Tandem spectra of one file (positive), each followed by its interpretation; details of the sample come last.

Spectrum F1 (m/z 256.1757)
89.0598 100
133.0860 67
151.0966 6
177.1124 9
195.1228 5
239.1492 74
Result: C10H22O6, seen as [M+NH4]+; assigned to pentaethylene glycol, OCCOCCOCCOCCOCCO. Likely class: Organooxygen compounds. Elutes at 128 s.
Structure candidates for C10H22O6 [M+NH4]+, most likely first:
  pentaethylene glycol, OCCOCCOCCOCCOCCO, p=0.91
  something else, p=0.09
Fragment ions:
  m/z 89.0598 C4H9O2+ (piece *CCOCCO)
  m/z 151.0966 C6H15O4+ (piece *OCCOCCOCCO)
  m/z 177.1124 C8H17O4+ (piece *CCOCCOCCOCCO)
  m/z 195.1228 C8H19O5+ (piece *OCCOCCOCCOCCO)
  m/z 239.1492 C10H23O6+ (NH3 lost)

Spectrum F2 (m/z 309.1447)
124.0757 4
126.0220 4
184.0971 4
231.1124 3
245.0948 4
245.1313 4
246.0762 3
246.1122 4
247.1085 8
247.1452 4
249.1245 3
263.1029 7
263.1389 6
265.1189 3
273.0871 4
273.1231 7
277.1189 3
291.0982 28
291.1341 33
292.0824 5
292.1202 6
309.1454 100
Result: The ion is C15H21N2O5+. Elutes at 128 s.
Fragment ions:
  m/z 124.0757 C7H10NO+ (C8H11NO4 lost)
  m/z 184.0971 C9H14NO3+ (C6H7NO2 lost)
  m/z 231.1124 C13H15N2O2+ (C2H6O3 lost)
  m/z 246.0762 C13H12NO4+ (C2H9NO lost)
  m/z 246.1122 C14H16NO3+ (CH5NO2 lost)
  m/z 247.1085 C13H15N2O3+ (C2H6O2 lost)
  m/z 247.1452 C14H19N2O2+ (CH2O3 lost)
  m/z 249.1245 C13H17N2O3+ (C2H4O2 lost)
  m/z 263.1029 C13H15N2O4+ (C2H6O lost)
  m/z 263.1389 C14H19N2O3+ (CH2O2 lost)
  m/z 265.1189 C13H17N2O4+ (C2H4O lost)
  m/z 273.1231 C15H17N2O3+ (2 H2O lost)
  m/z 277.1189 C14H17N2O4+ (CH4O lost)
  m/z 291.1341 C15H19N2O4+ (H2O lost)
  m/z 309.1454 C15H21N2O5+ precursor

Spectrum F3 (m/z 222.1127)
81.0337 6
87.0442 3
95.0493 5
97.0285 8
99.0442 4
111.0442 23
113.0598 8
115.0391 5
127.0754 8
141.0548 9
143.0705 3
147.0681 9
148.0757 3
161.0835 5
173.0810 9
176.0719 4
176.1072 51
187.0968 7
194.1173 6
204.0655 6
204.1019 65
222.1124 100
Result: The ion is C12H16NO3+. Elutes at 129 s.
Fragment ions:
  m/z 81.0337 C5H5O+ (C7H11NO2 lost)
  m/z 87.0442 C4H7O2+ (C8H9NO lost)
  m/z 95.0493 C6H7O+ (C6H9NO2 lost)
  m/z 97.0285 C5H5O2+ (C7H11NO lost)
  m/z 99.0442 C5H7O2+ (C7H9NO lost)
  m/z 111.0442 C6H7O2+ (C6H9NO lost)
  m/z 113.0598 C6H9O2+ (C6H7NO lost)
  m/z 115.0391 C5H7O3+ (C7H9N lost)
  m/z 127.0754 C7H11O2+ (C5H5NO lost)
  m/z 141.0548 C7H9O3+ (C5H7N lost)
  m/z 143.0705 C7H11O3+ (C5H5N lost)
  m/z 147.0681 C9H9NO+•
  m/z 148.0757 C9H10NO+ (C3H6O2 lost)
  m/z 176.1072 C11H14NO+ (CH2O2 lost)
  m/z 194.1173 C11H16NO2+ (CO lost)
  m/z 204.1019 C12H14NO2+ (H2O lost)
  m/z 222.1124 C12H16NO3+ precursor

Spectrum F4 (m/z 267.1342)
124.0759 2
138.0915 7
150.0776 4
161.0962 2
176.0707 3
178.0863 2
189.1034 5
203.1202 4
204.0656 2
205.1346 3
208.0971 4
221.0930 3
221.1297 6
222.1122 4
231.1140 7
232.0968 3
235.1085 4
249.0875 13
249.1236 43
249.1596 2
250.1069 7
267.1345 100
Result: The ion is C13H19N2O4+. Elutes at 129 s.
Fragment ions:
  m/z 124.0759 C7H10NO+ (C6H9NO3 lost)
  m/z 138.0915 C8H12NO+ (C5H7NO3 lost)
  m/z 161.0962 C11H13O+ (C2H6N2O3 lost)
  m/z 176.0707 C10H10NO2+ (C3H9NO2 lost)
  m/z 178.0863 C10H12NO2+ (C3H7NO2 lost)
  m/z 189.1034 C11H13N2O+ (C2H6O3 lost)
  m/z 204.0656 C11H10NO3+ (C2H9NO lost)
  m/z 205.1346 C12H17N2O+ (CH2O3 lost)
  m/z 208.0971 C11H14NO3+ (C2H5NO lost)
  m/z 221.0930 C11H13N2O3+ (C2H6O lost)
  m/z 222.1122 C12H16NO3+ (CH3NO lost)
  m/z 231.1140 C13H15N2O2+ (2 H2O lost)
  m/z 232.0968 C13H14NO3+ (H2O + NH3 lost)
  m/z 235.1085 C12H15N2O3+ (CH4O lost)
  m/z 249.1236 C13H17N2O3+ (H2O lost)
  m/z 250.1069 C13H16NO4+ (NH3 lost)
  m/z 267.1345 C13H19N2O4+ precursor

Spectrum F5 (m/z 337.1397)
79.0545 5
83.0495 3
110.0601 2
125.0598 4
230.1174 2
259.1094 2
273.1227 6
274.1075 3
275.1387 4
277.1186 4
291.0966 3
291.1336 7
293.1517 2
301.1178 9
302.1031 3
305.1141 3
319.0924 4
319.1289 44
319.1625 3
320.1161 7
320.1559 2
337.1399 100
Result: Likely formula C16H20N2O6 ([M+H]+, ion C16H21N2O6+). Elutes at 129 s.
Fragment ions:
  m/z 79.0545 C6H7+
  m/z 83.0495 C5H7O+
  m/z 110.0601 C6H8NO+
  m/z 125.0598 C7H9O2+
  m/z 230.1174 C14H16NO2+ (C2H5NO4 lost)
  m/z 273.1227 C15H17N2O3+ (CH2O2 + H2O lost)
  m/z 274.1075 C15H16NO4+ (CH5NO2 lost)
  m/z 275.1387 C15H19N2O3+ (CH2O3 lost)
  m/z 277.1186 C14H17N2O4+ (C2H4O2 lost)
  m/z 291.1336 C15H19N2O4+ (CH2O2 lost)
  m/z 301.1178 C16H17N2O4+ (2 H2O lost)
  m/z 302.1031 C16H16NO5+ (H2O + NH3 lost)
  m/z 305.1141 C15H17N2O5+ (CH4O lost)
  m/z 319.1289 C16H19N2O5+ (H2O lost)
  m/z 337.1399 C16H21N2O6+ precursor

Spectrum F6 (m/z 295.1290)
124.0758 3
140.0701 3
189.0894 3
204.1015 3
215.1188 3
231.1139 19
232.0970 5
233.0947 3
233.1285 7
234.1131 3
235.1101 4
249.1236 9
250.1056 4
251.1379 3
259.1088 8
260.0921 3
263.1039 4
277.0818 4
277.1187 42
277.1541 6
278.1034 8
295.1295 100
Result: The ion is C14H19N2O5+. Elutes at 130 s.
Fragment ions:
  m/z 124.0758 C7H10NO+ (C7H9NO4 lost)
  m/z 140.0701 C7H10NO2+ (C7H9NO3 lost)
  m/z 204.1015 C12H14NO2+ (C2H5NO3 lost)
  m/z 215.1188 C13H15N2O+ (CH4O4 lost)
  m/z 231.1139 C13H15N2O2+ (CH2O2 + H2O lost)
  m/z 232.0970 C13H14NO3+ (CH5NO2 lost)
  m/z 233.1285 C13H17N2O2+ (CH2O3 lost)
  m/z 234.1131 C13H16NO3+ (CH3NO2 lost)
  m/z 249.1236 C13H17N2O3+ (CH2O2 lost)
  m/z 259.1088 C14H15N2O3+ (2 H2O lost)
  m/z 260.0921 C14H14NO4+ (H2O + NH3 lost)
  m/z 263.1039 C13H15N2O4+ (CH4O lost)
  m/z 277.1187 C14H17N2O4+ (H2O lost)
  m/z 278.1034 C14H16NO5+ (NH3 lost)
  m/z 295.1295 C14H19N2O5+ precursor

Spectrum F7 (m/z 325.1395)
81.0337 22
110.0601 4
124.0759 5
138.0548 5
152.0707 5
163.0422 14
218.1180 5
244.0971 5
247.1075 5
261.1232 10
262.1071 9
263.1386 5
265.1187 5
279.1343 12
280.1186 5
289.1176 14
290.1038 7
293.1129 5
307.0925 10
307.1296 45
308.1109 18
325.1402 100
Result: The ion is C15H21N2O6+. Elutes at 131 s.
Fragment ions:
  m/z 81.0337 C5H5O+
  m/z 110.0601 C6H8NO+
  m/z 124.0759 C7H10NO+
  m/z 138.0548 C7H8NO2+ (C8H13NO4 lost)
  m/z 152.0707 C8H10NO2+ (C7H11NO4 lost)
  m/z 218.1180 C13H16NO2+ (C2H5NO4 lost)
  m/z 244.0971 C14H14NO3+ (CH7NO3 lost)
  m/z 247.1075 C13H15N2O3+ (C2H6O3 lost)
  m/z 261.1232 C14H17N2O3+ (CH2O2 + H2O lost)
  m/z 262.1071 C14H16NO4+ (CH5NO2 lost)
  m/z 263.1386 C14H19N2O3+ (CH2O3 lost)
  m/z 265.1187 C13H17N2O4+ (C2H4O2 lost)
  m/z 279.1343 C14H19N2O4+ (CH2O2 lost)
  m/z 280.1186 C14H18NO5+ (CH3NO lost)
  m/z 293.1129 C14H17N2O5+ (CH4O lost)
  m/z 307.1296 C15H19N2O5+ (H2O lost)
  m/z 325.1402 C15H21N2O6+ precursor

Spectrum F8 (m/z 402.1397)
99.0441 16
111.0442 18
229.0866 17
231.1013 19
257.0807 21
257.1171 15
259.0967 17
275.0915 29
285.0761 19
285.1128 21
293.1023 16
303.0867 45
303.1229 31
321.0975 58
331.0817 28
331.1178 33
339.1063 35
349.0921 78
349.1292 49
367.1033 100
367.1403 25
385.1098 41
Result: Likely formula C17H20O10 ([M+NH4]+, ion C17H24NO10+). Elutes at 131 s.
Fragment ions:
  m/z 99.0441 C5H7O2+
  m/z 111.0442 C6H7O2+
  m/z 229.0866 C14H13O3+ (C3H11NO7 lost)
  m/z 231.1013 C14H15O3+ (C3H9NO7 lost)
  m/z 257.0807 C15H13O4+ (C2H11NO6 lost)
  m/z 257.1171 C16H17O3+ (CH7NO7 lost)
  m/z 259.0967 C15H15O4+ (C2H9NO6 lost)
  m/z 275.0915 C15H15O5+ (C2H9NO5 lost)
  m/z 285.0761 C16H13O5+ (CH11NO5 lost)
  m/z 293.1023 C15H17O6+ (C2H7NO4 lost)
  m/z 303.0867 C16H15O6+ (CH9NO4 lost)
  m/z 321.0975 C16H17O7+ (CH7NO3 lost)
  m/z 331.0817 C17H15O7+ (H9NO3 lost)
  m/z 349.0921 C17H17O8+ (2 H2O + NH3 lost)
  m/z 367.1033 C17H19O9+ (H2O + NH3 lost)

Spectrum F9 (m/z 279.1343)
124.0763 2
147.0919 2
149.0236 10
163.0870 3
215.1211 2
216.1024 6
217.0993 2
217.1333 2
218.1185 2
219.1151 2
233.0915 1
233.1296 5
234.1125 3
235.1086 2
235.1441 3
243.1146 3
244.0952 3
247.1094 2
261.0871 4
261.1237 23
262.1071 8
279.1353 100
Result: The ion is C14H19N2O4+. Elutes at 131 s.
Fragment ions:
  m/z 124.0763 C7H10NO+ (C7H9NO3 lost)
  m/z 147.0919 C9H11N2+ (C5H8O4 lost)
  m/z 149.0236 C8H5O3+ (C6H14N2O lost)
  m/z 163.0870 C9H11N2O+ (C5H8O3 lost)
  m/z 216.1024 C13H14NO2+ (CH5NO2 lost)
  m/z 217.1333 C13H17N2O+ (CH2O3 lost)
  m/z 218.1185 C13H16NO2+ (CH3NO2 lost)
  m/z 233.0915 C12H13N2O3+ (C2H6O lost)
  m/z 233.1296 C13H17N2O2+ (CH2O2 lost)
  m/z 234.1125 C13H16NO3+ (CH3NO lost)
  m/z 235.1086 C12H15N2O3+ (C2H4O lost)
  m/z 235.1441 C13H19N2O2+ (CO2 lost)
  m/z 261.1237 C14H17N2O3+ (H2O lost)
  m/z 262.1071 C14H16NO4+ (NH3 lost)
  m/z 279.1353 C14H19N2O4+ precursor

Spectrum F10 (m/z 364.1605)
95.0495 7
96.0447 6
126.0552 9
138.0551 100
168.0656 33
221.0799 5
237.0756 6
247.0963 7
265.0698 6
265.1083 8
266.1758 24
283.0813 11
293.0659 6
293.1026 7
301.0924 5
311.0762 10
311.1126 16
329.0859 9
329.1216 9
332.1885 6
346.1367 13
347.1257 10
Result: The ion is C15H26NO9+. Elutes at 132 s.
Fragment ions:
  m/z 95.0495 C6H7O+
  m/z 96.0447 C5H6NO+
  m/z 126.0552 C6H8NO2+
  m/z 138.0551 C7H8NO2+
  m/z 168.0656 C8H10NO3+ (C7H16O6 lost)
  m/z 237.0756 C12H13O5+ (C3H13NO4 lost)
  m/z 247.0963 C14H15O4+ (CH11NO5 lost)
  m/z 283.0813 C13H15O7+ (C2H11NO2 lost)
  m/z 293.1026 C15H17O6+ (H9NO3 lost)
  m/z 301.0924 C13H17O8+ (C2H9NO lost)
  m/z 311.1126 C15H19O7+ (2 H2O + NH3 lost)

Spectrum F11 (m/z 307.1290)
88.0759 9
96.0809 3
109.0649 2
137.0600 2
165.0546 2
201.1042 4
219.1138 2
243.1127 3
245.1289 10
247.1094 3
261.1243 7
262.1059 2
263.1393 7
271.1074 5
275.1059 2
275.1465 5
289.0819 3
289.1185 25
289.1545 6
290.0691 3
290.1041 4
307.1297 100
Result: The ion is C15H19N2O5+. Elutes at 132 s.
Fragment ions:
  m/z 88.0759 C4H10NO+
  m/z 96.0809 C6H10N+
  m/z 109.0649 C7H9O+ (C8H10N2O4 lost)
  m/z 137.0600 C8H9O2+ (C7H10N2O3 lost)
  m/z 165.0546 C9H9O3+ (C6H10N2O2 lost)
  m/z 219.1138 C12H15N2O2+ (C3H4O3 lost)
  m/z 243.1127 C14H15N2O2+ (CH2O2 + H2O lost)
  m/z 245.1289 C14H17N2O2+ (CH2O3 lost)
  m/z 261.1243 C14H17N2O3+ (CH2O2 lost)
  m/z 263.1393 C14H19N2O3+ (CO2 lost)
  m/z 271.1074 C15H15N2O3+ (2 H2O lost)
  m/z 289.1185 C15H17N2O4+ (H2O lost)
  m/z 307.1297 C15H19N2O5+ precursor

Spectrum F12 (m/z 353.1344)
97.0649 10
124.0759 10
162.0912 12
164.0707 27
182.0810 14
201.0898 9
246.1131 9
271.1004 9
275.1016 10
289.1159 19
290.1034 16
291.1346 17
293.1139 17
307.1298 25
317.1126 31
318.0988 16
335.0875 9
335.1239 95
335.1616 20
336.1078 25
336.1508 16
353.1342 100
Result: Tentative composition C16H21N2O7+. Elutes at 132 s.
Fragment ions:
  m/z 97.0649 C6H9O+
  m/z 124.0759 C7H10NO+
  m/z 162.0912 C10H12NO+ (C6H9NO6 lost)
  m/z 164.0707 C9H10NO2+ (C7H11NO5 lost)
  m/z 182.0810 C9H12NO3+ (C7H9NO4 lost)
  m/z 246.1131 C14H16NO3+ (C2H5NO4 lost)
  m/z 289.1159 C12H19NO7+•
  m/z 290.1034 C15H16NO5+ (CH5NO2 lost)
  m/z 291.1346 C15H19N2O4+ (CH2O3 lost)
  m/z 293.1139 C14H17N2O5+ (C2H4O2 lost)
  m/z 307.1298 C15H19N2O5+ (CH2O2 lost)
  m/z 317.1126 C16H17N2O5+ (2 H2O lost)
  m/z 335.1239 C16H19N2O6+ (H2O lost)
  m/z 336.1078 C16H18NO7+ (NH3 lost)
  m/z 353.1342 C16H21N2O7+ precursor

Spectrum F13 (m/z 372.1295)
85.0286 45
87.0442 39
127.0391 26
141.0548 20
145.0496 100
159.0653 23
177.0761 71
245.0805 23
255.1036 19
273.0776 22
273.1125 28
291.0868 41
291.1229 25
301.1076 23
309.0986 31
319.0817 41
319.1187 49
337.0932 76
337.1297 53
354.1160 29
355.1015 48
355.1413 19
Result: The ion is C16H22NO9+. Elutes at 132 s.
Fragment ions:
  m/z 85.0286 C4H5O2+
  m/z 87.0442 C4H7O2+
  m/z 127.0391 C6H7O3+
  m/z 141.0548 C7H9O3+
  m/z 145.0496 C6H9O4+
  m/z 159.0653 C7H11O4+
  m/z 177.0761 C7H13O5+ (C9H9NO4 lost)
  m/z 245.0805 C14H13O4+ (C2H9NO5 lost)
  m/z 291.0868 C15H15O6+ (CH7NO3 lost)
  m/z 319.0817 C16H15O7+ (2 H2O + NH3 lost)

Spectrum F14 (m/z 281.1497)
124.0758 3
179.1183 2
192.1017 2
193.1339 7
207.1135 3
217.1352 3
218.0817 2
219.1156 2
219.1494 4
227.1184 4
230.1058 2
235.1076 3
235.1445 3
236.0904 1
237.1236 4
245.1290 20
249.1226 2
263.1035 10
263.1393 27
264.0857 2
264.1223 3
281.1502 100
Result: The ion is C14H21N2O4+. Elutes at 133 s.
Fragment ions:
  m/z 124.0758 C7H10NO+ (C7H11NO3 lost)
  m/z 179.1183 C10H15N2O+ (C4H6O3 lost)
  m/z 192.1017 C11H14NO2+ (C3H7NO2 lost)
  m/z 193.1339 C11H17N2O+ (C3H4O3 lost)
  m/z 207.1135 C11H15N2O2+ (C3H6O2 lost)
  m/z 218.0817 C12H12NO3+ (C2H9NO lost)
  m/z 219.1494 C13H19N2O+ (CH2O3 lost)
  m/z 227.1184 C14H15N2O+ (3 H2O lost)
  m/z 235.1076 C12H15N2O3+ (C2H6O lost)
  m/z 235.1445 C13H19N2O2+ (CH2O2 lost)
  m/z 237.1236 C12H17N2O3+ (C2H4O lost)
  m/z 245.1290 C14H17N2O2+ (2 H2O lost)
  m/z 263.1393 C14H19N2O3+ (H2O lost)
  m/z 281.1502 C14H21N2O4+ precursor

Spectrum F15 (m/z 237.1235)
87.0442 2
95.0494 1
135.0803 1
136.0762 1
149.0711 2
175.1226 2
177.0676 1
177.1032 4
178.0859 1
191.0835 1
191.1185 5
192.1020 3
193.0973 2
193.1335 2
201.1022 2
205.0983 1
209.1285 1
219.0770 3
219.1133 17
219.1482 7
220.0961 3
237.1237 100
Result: The ion is C12H17N2O3+. Elutes at 133 s.
Fragment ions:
  m/z 87.0442 C4H7O2+ (C8H10N2O lost)
  m/z 95.0494 C6H7O+ (C6H10N2O2 lost)
  m/z 136.0762 C8H10NO+ (C4H7NO2 lost)
  m/z 149.0711 C8H9N2O+ (C4H8O2 lost)
  m/z 175.1226 C11H15N2+ (CH2O3 lost)
  m/z 177.1032 C10H13N2O+ (C2H4O2 lost)
  m/z 178.0859 C10H12NO2+ (C2H5NO lost)
  m/z 191.1185 C11H15N2O+ (CH2O2 lost)
  m/z 192.1020 C11H14NO2+ (CH3NO lost)
  m/z 193.0973 C10H13N2O2+ (C2H4O lost)
  m/z 193.1335 C11H17N2O+ (CO2 lost)
  m/z 201.1022 C12H13N2O+ (2 H2O lost)
  m/z 205.0983 C11H13N2O2+ (CH4O lost)
  m/z 209.1285 C11H17N2O2+ (CO lost)
  m/z 219.1133 C12H15N2O2+ (H2O lost)
  m/z 220.0961 C12H14NO3+ (NH3 lost)
  m/z 237.1237 C12H17N2O3+ precursor

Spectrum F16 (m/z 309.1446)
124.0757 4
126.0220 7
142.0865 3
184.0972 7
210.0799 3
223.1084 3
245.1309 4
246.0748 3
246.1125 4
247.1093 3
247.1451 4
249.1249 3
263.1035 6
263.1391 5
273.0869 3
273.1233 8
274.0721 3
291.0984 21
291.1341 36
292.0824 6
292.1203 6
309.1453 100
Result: The ion is C15H21N2O5+. Elutes at 134 s.
Fragment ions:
  m/z 124.0757 C7H10NO+ (C8H11NO4 lost)
  m/z 142.0865 C7H12NO2+ (C8H9NO3 lost)
  m/z 184.0972 C9H14NO3+ (C6H7NO2 lost)
  m/z 223.1084 C11H15N2O3+ (C4H6O2 lost)
  m/z 246.1125 C14H16NO3+ (CH5NO2 lost)
  m/z 247.1451 C14H19N2O2+ (CH2O3 lost)
  m/z 263.1035 C13H15N2O4+ (C2H6O lost)
  m/z 263.1391 C14H19N2O3+ (CH2O2 lost)
  m/z 273.1233 C15H17N2O3+ (2 H2O lost)
  m/z 291.1341 C15H19N2O4+ (H2O lost)
  m/z 309.1453 C15H21N2O5+ precursor

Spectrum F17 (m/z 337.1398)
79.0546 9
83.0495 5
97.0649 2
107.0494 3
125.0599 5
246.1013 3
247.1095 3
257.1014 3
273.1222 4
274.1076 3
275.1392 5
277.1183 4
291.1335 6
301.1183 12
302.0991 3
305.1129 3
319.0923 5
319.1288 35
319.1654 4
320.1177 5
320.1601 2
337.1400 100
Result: Likely formula C16H20N2O6 ([M+H]+, ion C16H21N2O6+). Elutes at 135 s.
Fragment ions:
  m/z 79.0546 C6H7+
  m/z 83.0495 C5H7O+
  m/z 97.0649 C6H9O+
  m/z 107.0494 C7H7O+
  m/z 125.0599 C7H9O2+
  m/z 257.1014 C12H17O6+ (C4H4N2 lost)
  m/z 274.1076 C15H16NO4+ (CH5NO2 lost)
  m/z 275.1392 C15H19N2O3+ (CH2O3 lost)
  m/z 277.1183 C14H17N2O4+ (C2H4O2 lost)
  m/z 291.1335 C15H19N2O4+ (CH2O2 lost)
  m/z 301.1183 C16H17N2O4+ (2 H2O lost)
  m/z 305.1129 C15H17N2O5+ (CH4O lost)
  m/z 319.1288 C16H19N2O5+ (H2O lost)
  m/z 337.1400 C16H21N2O6+ precursor

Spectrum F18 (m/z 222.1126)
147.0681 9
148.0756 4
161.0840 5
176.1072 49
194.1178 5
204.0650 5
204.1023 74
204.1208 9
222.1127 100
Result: The ion is C12H16NO3+. Elutes at 135 s.
Fragment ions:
  m/z 147.0681 C9H9NO+•
  m/z 148.0756 C9H10NO+ (C3H6O2 lost)
  m/z 176.1072 C11H14NO+ (CH2O2 lost)
  m/z 194.1178 C11H16NO2+ (CO lost)
  m/z 204.1023 C12H14NO2+ (H2O lost)
  m/z 222.1127 C12H16NO3+ precursor

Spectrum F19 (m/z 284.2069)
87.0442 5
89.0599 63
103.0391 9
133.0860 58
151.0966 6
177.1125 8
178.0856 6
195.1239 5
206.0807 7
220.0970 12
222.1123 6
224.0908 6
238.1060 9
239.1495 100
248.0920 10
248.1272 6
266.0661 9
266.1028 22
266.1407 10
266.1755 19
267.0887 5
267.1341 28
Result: Likely formula C12H26O6 ([M+NH4]+, ion C12H30NO6+). Elutes at 136 s.
Structure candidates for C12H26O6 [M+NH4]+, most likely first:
  3,6,9,12,15-Pentaoxaheptadecan-1-ol, CCOCCOCCOCCOCCOCCO, p=0.41
  something else, p=0.59
Fragment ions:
  m/z 87.0442 C4H7O2+ (C8H23NO4 lost)
  m/z 89.0599 C4H9O2+ (C8H21NO4 lost)
  m/z 103.0391 C4H7O3+ (C8H23NO3 lost)
  m/z 151.0966 C6H15O4+ (C6H15NO2 lost)
  m/z 195.1239 C8H19O5+ (C4H11NO lost)
  m/z 239.1495 C10H23O6+ (C2H7N lost)

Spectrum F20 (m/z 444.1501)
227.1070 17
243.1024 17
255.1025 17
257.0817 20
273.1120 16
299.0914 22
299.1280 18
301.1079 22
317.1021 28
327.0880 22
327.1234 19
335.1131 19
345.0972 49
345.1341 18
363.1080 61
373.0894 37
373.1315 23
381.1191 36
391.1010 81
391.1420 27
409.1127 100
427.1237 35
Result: Likely formula C19H22O11 ([M+NH4]+, ion C19H26NO11+). Elutes at 136 s.
Fragment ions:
  m/z 227.1070 C15H15O2+
  m/z 243.1024 C15H15O3+
  m/z 255.1025 C16H15O3+ (C3H11NO8 lost)
  m/z 273.1120 C16H17O4+ (C3H9NO7 lost)
  m/z 299.0914 C17H15O5+ (C2H11NO6 lost)
  m/z 299.1280 C18H19O4+ (CH7NO7 lost)
  m/z 301.1079 C17H17O5+ (C2H9NO6 lost)
  m/z 317.1021 C17H17O6+ (C2H9NO5 lost)
  m/z 335.1131 C17H19O7+ (C2H7NO4 lost)
  m/z 345.0972 C18H17O7+ (CH9NO4 lost)
  m/z 363.1080 C18H19O8+ (CH7NO3 lost)
  m/z 381.1191 C18H21O9+ (CH5NO2 lost)
  m/z 409.1127 C19H21O10+ (H2O + NH3 lost)
  m/z 427.1237 C19H23O11+ (NH3 lost)

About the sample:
Source given for the study: Ocean Environmental Samples
MS platform: Q Exactive
Method: Q Exactive
Data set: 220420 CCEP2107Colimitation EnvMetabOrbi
